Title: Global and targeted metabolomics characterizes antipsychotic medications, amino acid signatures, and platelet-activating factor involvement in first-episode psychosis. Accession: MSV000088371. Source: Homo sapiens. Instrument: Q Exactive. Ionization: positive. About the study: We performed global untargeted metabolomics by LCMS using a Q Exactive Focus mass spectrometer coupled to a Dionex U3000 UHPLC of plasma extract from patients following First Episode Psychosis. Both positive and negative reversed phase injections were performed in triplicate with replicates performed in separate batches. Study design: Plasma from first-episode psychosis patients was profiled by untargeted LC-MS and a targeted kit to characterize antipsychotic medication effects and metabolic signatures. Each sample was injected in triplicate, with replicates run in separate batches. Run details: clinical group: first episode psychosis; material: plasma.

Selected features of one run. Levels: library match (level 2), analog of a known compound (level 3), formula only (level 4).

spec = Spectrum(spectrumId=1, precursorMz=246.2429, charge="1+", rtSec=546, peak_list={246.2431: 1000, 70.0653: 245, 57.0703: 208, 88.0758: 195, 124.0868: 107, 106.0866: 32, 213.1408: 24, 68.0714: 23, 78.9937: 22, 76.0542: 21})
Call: Ion formula C14H32NO2+; adduct and structure open. Confidence 1.00.
Assigned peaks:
m/z 57.0703 C4H9+
m/z 246.2431 precursor

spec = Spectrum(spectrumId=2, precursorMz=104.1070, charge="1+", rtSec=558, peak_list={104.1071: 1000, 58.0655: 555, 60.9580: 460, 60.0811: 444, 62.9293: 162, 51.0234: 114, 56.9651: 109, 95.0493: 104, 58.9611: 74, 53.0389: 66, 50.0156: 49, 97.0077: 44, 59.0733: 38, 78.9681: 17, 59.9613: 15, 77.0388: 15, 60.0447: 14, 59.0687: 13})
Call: Ion formula C5H14NO+; adduct and structure open. Possibly formed in the source. Confidence 1.00.
Assigned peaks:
m/z 53.0389 C4H5+
m/z 58.0655 C3H8N+
m/z 60.0811 C3H10N+
m/z 104.1071 precursor

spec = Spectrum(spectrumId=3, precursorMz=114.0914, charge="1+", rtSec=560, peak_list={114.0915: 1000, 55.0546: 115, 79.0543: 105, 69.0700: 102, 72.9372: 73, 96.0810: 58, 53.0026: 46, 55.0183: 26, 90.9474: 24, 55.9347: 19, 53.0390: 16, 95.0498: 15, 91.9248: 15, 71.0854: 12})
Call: Ion formula C6H12NO+; adduct and structure open. Confidence 1.00.
Assigned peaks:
m/z 53.0026 C3HO+
m/z 53.0390 C4H5+
m/z 55.0183 C3H3O+
m/z 55.0546 C4H7+
m/z 69.0700 C5H9+
m/z 71.0854 C5H11+
m/z 79.0543 C6H7+
m/z 96.0810 C6H10N+
m/z 114.0915 precursor

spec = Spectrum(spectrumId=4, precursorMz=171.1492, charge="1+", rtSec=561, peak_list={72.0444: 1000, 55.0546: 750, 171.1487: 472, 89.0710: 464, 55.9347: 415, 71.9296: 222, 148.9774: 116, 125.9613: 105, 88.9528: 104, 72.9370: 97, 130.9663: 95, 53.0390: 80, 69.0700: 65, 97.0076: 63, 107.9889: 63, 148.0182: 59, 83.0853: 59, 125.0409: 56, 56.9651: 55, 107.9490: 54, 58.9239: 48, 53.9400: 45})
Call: C9H19N2O+; most likely C9H18N2O as [M+H]+. No structure assigned. Confidence 0.93.
Candidates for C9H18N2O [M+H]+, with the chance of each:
3-Cyclohexyl-1,1-dimethylurea, CN(C)C(=O)NC1CCCCC1 (30%)
N,N,4,4,6-pentamethyl-5,6-dihydro-1,3-oxazin-2-amine, CC1CC(C)(C)N=C(N(C)C)O1 (3%)
other (67%)
Assigned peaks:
m/z 53.0390 C4H5+
m/z 55.0546 C4H7+
m/z 69.0700 C5H9+
m/z 72.0444 C3H6NO+
m/z 83.0853 C6H11+
m/z 89.0710 C3H9N2O+
m/z 171.1487 precursor

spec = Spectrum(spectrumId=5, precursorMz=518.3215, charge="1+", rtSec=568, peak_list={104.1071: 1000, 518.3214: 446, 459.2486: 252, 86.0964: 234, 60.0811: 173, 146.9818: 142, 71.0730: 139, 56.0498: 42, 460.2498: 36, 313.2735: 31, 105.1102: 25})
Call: LPC 16:0, C24H50NO7P, [M+Na]+ (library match).
Assigned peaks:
m/z 60.0811 C3H10N+
m/z 86.0964 C5H12N+
m/z 104.1071 C5H14NO+
m/z 146.9818 C2H5NaO4P+
m/z 313.2735 C19H37O3+
m/z 459.2486 C21H41NaO7P+
m/z 518.3214 precursor
